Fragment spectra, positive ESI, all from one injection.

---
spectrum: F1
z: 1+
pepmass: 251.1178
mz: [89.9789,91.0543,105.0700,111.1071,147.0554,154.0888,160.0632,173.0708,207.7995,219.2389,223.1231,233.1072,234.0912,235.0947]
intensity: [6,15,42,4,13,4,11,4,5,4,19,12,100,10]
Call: Level 4: C16H14N2O | [M+H]+. Elutes at 633 s.
Peak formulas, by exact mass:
  234.0912 C16H12NO+
  233.1072 C16H13N2+
  223.1231 C15H15N2+
  173.0708 C10H9N2O+
  160.0632 C9H8N2O+•
  147.0554 C8H7N2O+
  105.0700 C8H9+
  91.0543 C7H7+

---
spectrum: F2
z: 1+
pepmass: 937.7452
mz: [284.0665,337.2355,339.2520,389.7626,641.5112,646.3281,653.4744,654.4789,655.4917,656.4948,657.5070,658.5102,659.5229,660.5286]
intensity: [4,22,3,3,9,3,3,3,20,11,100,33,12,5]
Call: Unknown. Elutes at 1942 s.

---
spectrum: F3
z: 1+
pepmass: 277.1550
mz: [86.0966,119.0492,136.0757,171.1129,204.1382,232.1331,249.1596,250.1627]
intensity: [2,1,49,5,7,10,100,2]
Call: Composition C15H21N2O3+; not identified further. Likely class: Carboxylic acids and derivatives. Elutes at 371 s.
Peak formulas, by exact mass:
  249.1596 C14H21N2O2+
  232.1331 C14H18NO2+
  204.1382 C13H18NO+
  171.1129 C8H15N2O2+
  136.0757 C8H10NO+

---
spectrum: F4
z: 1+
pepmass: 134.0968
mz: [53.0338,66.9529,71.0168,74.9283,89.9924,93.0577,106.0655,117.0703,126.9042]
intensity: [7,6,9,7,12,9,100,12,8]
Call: C9H12N+; most likely C9H11N as [M+H]+. No structure assigned. Elutes at 2045 s.
Peak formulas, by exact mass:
  117.0703 C9H9+
  106.0655 C7H8N+
Ranked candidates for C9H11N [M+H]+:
  0.30 1,2,3,4-Tetrahydroquinoline, c1ccc2c(c1)CCCN2
  0.07 N-Allylaniline, C=CCNc1ccccc1
  0.05 2,3,4,8-tetrahydroisoquinoline, C1=CCC2=CNCCC2=C1
  0.58 none of these

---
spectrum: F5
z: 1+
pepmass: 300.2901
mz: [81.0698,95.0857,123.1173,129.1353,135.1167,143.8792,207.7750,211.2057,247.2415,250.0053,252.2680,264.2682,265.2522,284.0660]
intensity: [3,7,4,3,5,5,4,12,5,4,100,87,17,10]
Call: C18H38NO2+; most likely C18H37NO2 as [M+H]+. No structure assigned. Elutes at 1235 s.
Peak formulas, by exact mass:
  265.2522 C18H33O+
  264.2682 C18H34N+
  252.2680 C17H34N+
  247.2415 C18H31+
  211.2057 C14H27O+
  135.1167 C10H15+
  95.0857 C7H11+

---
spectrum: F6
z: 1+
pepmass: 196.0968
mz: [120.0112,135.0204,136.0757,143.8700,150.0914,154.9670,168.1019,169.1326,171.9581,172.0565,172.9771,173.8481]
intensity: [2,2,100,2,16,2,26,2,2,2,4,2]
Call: Composition C10H14NO3+; not identified further. Elutes at 565 s.
Peak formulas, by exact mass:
  168.1019 C9H14NO2+
  150.0914 C9H12NO+
  136.0757 C8H10NO+

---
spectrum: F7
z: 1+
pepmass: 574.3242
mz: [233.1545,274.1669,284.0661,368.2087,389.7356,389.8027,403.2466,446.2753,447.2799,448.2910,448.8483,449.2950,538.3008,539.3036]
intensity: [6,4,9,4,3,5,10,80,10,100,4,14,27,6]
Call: No confident match or formula. Elutes at 783 s.

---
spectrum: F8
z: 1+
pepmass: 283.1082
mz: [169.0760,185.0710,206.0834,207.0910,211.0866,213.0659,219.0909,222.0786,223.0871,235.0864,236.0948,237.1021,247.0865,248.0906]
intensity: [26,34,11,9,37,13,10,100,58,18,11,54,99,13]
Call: C16H15N2O3+; most likely C16H14N2O3 as [M+H]+. No structure assigned. Elutes at 747 s.
Peak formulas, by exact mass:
  247.0865 C16H11N2O+
  237.1021 C15H13N2O+
  236.0948 C15H12N2O+•
  235.0864 C15H11N2O+
  223.0871 C14H11N2O+
  222.0786 C14H10N2O+•
  213.0659 C12H9N2O2+
  211.0866 C13H11N2O+
  206.0834 C14H10N2+•
  185.0710 C11H9N2O+
  169.0760 C11H9N2+
Ranked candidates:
  0.13 O=C(CO)CCC(=O)c1nccc2c1[nH]c1ccccc12 as [M+H]+ (in silico)
  0.07 3,4,5-trihydroxy-1-(9H-pyrido[3,4-b]indol-1-yl)pentan-1-one, O=C(CC(O)C(O)CO)c1nccc2c1[nH]c1ccccc12 as [M+H-H2O]+
  0.03 OCC(O)C1C=C(O)c2nccc3c4ccccc4n1c23 as [M+H]+ (in silico)
  0.77 none of these

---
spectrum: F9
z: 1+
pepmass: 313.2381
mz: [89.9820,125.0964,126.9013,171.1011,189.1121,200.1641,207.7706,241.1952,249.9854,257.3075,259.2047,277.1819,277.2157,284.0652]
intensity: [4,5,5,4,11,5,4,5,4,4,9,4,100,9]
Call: C18H33O4+; most likely C18H32O4 as [M+H]+. No structure assigned. Likely class: Fatty Acyls. Elutes at 934 s.
Peak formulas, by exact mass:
  277.2157 C18H29O2+
  241.1952 C18H25+
  189.1121 C9H17O4+
  171.1011 C9H15O3+
  125.0964 C8H13O+

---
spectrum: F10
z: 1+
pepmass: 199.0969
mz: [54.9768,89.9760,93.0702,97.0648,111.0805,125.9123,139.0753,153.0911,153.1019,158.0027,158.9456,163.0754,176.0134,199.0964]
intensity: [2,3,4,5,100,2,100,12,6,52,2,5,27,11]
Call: Composition C10H15O4+; not identified further. Elutes at 543 s.
Peak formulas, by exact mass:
  199.0964 C10H15O4+ precursor
  163.0754 C10H11O2+
  153.0911 C9H13O2+
  139.0753 C8H11O2+
  111.0805 C7H11O+
  97.0648 C6H9O+

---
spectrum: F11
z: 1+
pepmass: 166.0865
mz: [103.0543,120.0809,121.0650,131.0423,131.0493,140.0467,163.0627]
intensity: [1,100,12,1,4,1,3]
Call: [M+H]+ of C9H11NO2: Phenylalanine, NC(Cc1ccccc1)C(=O)O. Likely class: Carboxylic acids and derivatives. Elutes at 131 s.
Peak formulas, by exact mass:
  121.0650 C8H9O+
  120.0809 C8H10N+ phenylalanine immonium
Ranked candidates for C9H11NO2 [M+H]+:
  0.92 Phenylalanine, NC(Cc1ccccc1)C(=O)O
  0.08 none of these

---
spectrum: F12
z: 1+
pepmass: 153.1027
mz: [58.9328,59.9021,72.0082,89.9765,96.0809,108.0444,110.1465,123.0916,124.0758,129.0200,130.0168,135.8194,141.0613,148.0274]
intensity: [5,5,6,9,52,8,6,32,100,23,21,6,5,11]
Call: C8H13N2O+; most likely C8H12N2O as [M+H]+. No structure assigned. Elutes at 191 s.
Peak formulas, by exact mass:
  124.0758 C7H10NO+
  123.0916 C7H11N2+
  108.0444 C6H6NO+
  96.0809 C6H10N+

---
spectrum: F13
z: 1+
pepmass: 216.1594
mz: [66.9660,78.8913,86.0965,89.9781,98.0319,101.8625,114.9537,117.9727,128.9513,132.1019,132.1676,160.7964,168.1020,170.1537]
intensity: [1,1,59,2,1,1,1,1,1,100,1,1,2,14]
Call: C11H22NO3+; most likely C11H21NO3 as [M+H]+. No structure assigned. Likely class: Carboxylic acids and derivatives. Elutes at 708 s.
Peak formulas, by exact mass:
  170.1537 C10H20NO+
  132.1019 C6H14NO2+
  86.0965 C5H12N+
Ranked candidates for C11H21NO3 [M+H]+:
  0.05 4-methyl-2-(3-methylbutanoylamino)pentanoic acid, CC(C)CC(=O)NC(CC(C)C)C(=O)O (in silico)
  0.05 4-methyl-2-(2-methylbutanoylamino)pentanoic acid, CCC(C)C(=O)NC(CC(C)C)C(=O)O
  0.90 none of these

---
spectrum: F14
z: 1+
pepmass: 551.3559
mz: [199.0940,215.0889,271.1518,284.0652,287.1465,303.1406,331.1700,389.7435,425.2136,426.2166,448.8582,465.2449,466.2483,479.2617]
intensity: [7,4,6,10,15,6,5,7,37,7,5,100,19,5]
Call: C29H52NaO8+; most likely C29H52O8 as [M+Na]+. No structure assigned. Likely class: Benzene and substituted derivatives. Elutes at 1522 s.
Peak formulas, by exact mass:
  479.2617 C24H40NaO8+
  465.2449 C23H38NaO8+
  287.1465 C12H24NaO6+
  271.1518 C12H24NaO5+
  215.0889 C8H16NaO5+
  199.0940 C8H16NaO4+
Ranked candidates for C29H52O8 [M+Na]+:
  0.30 CCCCCCC(C)(C)c1ccc(OCCOCCOCCOCCOCCOCCOCCO)cc1
  0.06 CCC(C)(C)CC(C)(C)c1ccc(OCCOCCOCCOCCOCCOCCOCCO)cc1 (in silico)
  0.64 none of these

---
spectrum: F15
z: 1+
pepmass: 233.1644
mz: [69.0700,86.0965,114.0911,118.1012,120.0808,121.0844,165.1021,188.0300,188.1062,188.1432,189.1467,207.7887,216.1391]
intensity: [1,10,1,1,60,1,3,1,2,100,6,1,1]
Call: Composition C14H21N2O+; not identified further. Likely class: Carboxylic acids and derivatives. Elutes at 641 s.
Peak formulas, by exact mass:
  188.1432 C13H18N+
  120.0808 C8H10N+
  86.0965 C5H12N+

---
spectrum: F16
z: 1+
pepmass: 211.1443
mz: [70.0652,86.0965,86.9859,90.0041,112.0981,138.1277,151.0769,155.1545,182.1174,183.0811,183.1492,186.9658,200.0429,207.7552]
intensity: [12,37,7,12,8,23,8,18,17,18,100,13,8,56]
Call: Composition C11H19N2O2+; not identified further. Likely class: Carboxylic acids and derivatives. Elutes at 2387 s.
Peak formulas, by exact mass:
  183.1492 C10H19N2O+
  182.1174 C10H16NO2+
  155.1545 C9H19N2+
  138.1277 C9H16N+
  86.0965 C5H12N+
  70.0652 C4H8N+
Ranked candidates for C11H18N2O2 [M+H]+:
  0.34 Cyclo(proline-leucine), CC(C)CC1NC(=O)C2CCCN2C1=O
  0.66 none of these

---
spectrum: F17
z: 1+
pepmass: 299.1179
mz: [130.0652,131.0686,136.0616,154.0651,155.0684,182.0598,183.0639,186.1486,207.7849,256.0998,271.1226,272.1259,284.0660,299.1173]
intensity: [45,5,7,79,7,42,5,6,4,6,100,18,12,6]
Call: Composition C20H15N2O+; not identified further. Elutes at 686 s.
Peak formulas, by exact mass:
  299.1173 C20H15N2O+ precursor
  271.1226 C19H15N2+
  182.0598 C12H8NO+
  154.0651 C11H8N+
  130.0652 C9H8N+

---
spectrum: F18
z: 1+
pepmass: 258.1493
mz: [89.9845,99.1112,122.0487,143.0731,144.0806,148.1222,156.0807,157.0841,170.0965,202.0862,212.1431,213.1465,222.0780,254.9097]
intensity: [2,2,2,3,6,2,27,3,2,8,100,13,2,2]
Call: C16H20NO2+; most likely C16H19NO2 as [M+H]+. No structure assigned. Likely class: Carboxylic acids and derivatives. Elutes at 1223 s.
Peak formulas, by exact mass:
  212.1431 C15H18N+
  202.0862 C12H12NO2+
  156.0807 C11H10N+
  144.0806 C10H10N+
Ranked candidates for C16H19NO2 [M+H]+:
  0.15 4-methyl-2-(naphthalen-2-ylamino)pentanoic acid, CC(C)CC(Nc1ccc2ccccc2c1)C(=O)O
  0.85 none of these

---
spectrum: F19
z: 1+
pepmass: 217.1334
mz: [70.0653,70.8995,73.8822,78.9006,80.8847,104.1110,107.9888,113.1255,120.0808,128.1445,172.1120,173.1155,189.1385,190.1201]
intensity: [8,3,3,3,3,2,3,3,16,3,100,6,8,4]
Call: Composition C13H17N2O+; not identified further. Possibly formed in the source. Elutes at 402 s.
Peak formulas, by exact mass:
  189.1385 C12H17N2+
  172.1120 C12H14N+
  120.0808 C8H10N+
  70.0653 C4H8N+

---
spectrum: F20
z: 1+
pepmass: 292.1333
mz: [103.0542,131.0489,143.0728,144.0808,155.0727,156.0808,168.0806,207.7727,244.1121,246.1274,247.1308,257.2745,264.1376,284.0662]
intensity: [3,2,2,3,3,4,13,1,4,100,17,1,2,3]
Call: C19H18NO2+; most likely C19H17NO2 as [M+H]+. No structure assigned. Elutes at 1184 s.
Peak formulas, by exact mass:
  246.1274 C18H16N+
  168.0806 C12H10N+
  156.0808 C11H10N+
Ranked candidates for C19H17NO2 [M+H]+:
  0.26 3-phenyl-2-(3-phenylpyrrol-1-yl)propanoic acid, O=C(O)C(Cc1ccccc1)n1ccc(-c2ccccc2)c1
  0.26 2-(naphthalen-2-ylamino)-3-phenylpropanoic acid, O=C(O)C(Cc1ccccc1)Nc1ccc2ccccc2c1
  0.48 none of these

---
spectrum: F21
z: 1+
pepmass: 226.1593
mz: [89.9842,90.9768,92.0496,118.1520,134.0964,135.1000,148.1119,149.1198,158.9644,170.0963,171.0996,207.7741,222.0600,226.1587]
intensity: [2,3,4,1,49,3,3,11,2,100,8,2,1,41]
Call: Composition C16H20N+; not identified further. Likely class: Benzene and substituted derivatives. Elutes at 1547 s.
Peak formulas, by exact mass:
  226.1587 C16H20N+ precursor
  170.0963 C12H12N+
  149.1198 C10H15N+•
  134.0964 C9H12N+

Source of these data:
Sample origin: Clavibacter michiganensis
Strain: KRD186
Title: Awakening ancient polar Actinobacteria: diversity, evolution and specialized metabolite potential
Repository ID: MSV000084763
